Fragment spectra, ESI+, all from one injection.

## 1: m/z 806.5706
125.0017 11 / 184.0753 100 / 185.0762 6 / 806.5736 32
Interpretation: Fragment formulas: 184.0753 C5H15NO4P+, 125.0017 C2H6O4P+. PC 38:6, C46H80NO8P, [M+H]+; phosphatidylcholine by its class-specific fragments. RT 361 s.

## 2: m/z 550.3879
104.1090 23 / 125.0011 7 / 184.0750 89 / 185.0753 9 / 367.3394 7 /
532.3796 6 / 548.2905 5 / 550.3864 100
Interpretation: LPC 20:1, C28H56NO7P, [M+H]+; lysophosphatidylcholine by its class-specific fragments. Double-bond position and branching are not determined. RT 316 s.

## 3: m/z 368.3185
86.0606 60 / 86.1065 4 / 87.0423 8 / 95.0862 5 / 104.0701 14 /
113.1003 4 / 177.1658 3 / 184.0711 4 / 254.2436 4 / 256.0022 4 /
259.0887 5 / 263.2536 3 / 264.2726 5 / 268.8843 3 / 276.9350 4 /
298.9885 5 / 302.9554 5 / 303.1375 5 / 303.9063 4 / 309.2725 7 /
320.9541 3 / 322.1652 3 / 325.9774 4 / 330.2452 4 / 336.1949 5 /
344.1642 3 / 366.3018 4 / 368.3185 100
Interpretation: Ion C22H42NO3+, likely [M+H]+ of C22H41NO3; structure open. Confidence 0.98. RT 363 s.

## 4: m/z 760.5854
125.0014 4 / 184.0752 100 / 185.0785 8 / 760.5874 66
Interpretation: Lipid: PC 34:1 (C42H82NO8P, [M+H]+). Only the total of carbons and double bonds is known. RT 337 s.

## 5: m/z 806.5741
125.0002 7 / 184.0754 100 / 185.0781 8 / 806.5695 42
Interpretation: Fragments are those of a phosphatidylcholine. Mass fits PC 38:6, C46H80NO8P, as [M+H]+. RT 365 s.

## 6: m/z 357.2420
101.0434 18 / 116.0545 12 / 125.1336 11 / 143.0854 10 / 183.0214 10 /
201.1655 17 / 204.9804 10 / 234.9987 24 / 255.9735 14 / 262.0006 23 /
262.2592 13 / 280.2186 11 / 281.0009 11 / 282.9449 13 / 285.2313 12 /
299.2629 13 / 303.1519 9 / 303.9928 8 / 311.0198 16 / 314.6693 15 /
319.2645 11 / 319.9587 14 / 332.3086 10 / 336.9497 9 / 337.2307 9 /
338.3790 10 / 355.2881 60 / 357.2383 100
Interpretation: Unknown. RT 334 s.

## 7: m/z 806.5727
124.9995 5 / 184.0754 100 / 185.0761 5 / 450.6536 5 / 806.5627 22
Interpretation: phosphatidylcholine; PC 38:6; C46H80NO8P; [M+H]+. RT 322 s.

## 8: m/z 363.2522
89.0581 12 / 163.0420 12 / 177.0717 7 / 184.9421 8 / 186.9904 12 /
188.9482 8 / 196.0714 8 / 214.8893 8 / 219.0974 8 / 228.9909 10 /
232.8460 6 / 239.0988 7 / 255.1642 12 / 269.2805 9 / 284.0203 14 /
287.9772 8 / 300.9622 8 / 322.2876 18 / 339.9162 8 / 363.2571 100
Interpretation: Unassigned. RT 331 s.

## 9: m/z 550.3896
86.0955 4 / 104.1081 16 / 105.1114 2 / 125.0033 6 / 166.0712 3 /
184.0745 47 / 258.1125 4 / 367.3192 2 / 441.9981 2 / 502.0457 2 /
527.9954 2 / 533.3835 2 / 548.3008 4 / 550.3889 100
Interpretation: Fragments are those of a lysophosphatidylcholine. Mass fits LPC 20:1, C28H56NO7P, as [M+H]+. RT 316 s.

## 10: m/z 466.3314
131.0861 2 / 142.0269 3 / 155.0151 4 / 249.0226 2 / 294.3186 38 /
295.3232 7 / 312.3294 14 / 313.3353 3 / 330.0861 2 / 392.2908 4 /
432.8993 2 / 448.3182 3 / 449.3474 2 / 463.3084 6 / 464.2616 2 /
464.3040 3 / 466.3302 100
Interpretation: Fragments: 312.3294 C20H42NO+, 294.3186 C20H40N+, 142.0269 C2H9NO4P+. Ion C23H49NO6P+, likely [M+H]+ of C23H48NO6P; structure open. Confidence 0.92. RT 315 s.
Possible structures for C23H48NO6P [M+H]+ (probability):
  CCCCCCCCC=CCCCCCCCCNCCOP(=O)(O)OCC(O)CO (in silico) (9%)
  none of these (91%)

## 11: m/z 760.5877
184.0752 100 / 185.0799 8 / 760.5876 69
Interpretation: Ion C42H83NO8P+, likely [M+H]+ of C42H82NO8P; structure open. Class: Glycerophospholipids. Confidence 0.96. RT 339 s.

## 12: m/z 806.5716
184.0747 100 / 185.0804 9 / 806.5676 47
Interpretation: Level 3: PC 38:6 | C46H80NO8P | [M+H]+. RT 362 s.

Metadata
Organism: Mus musculus
Instrument: maXis
Study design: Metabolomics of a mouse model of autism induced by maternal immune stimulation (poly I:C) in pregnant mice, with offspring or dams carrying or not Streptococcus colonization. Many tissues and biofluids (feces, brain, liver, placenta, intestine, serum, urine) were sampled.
Material: brain
Treatment: poly I:C, Streptococcus
Study: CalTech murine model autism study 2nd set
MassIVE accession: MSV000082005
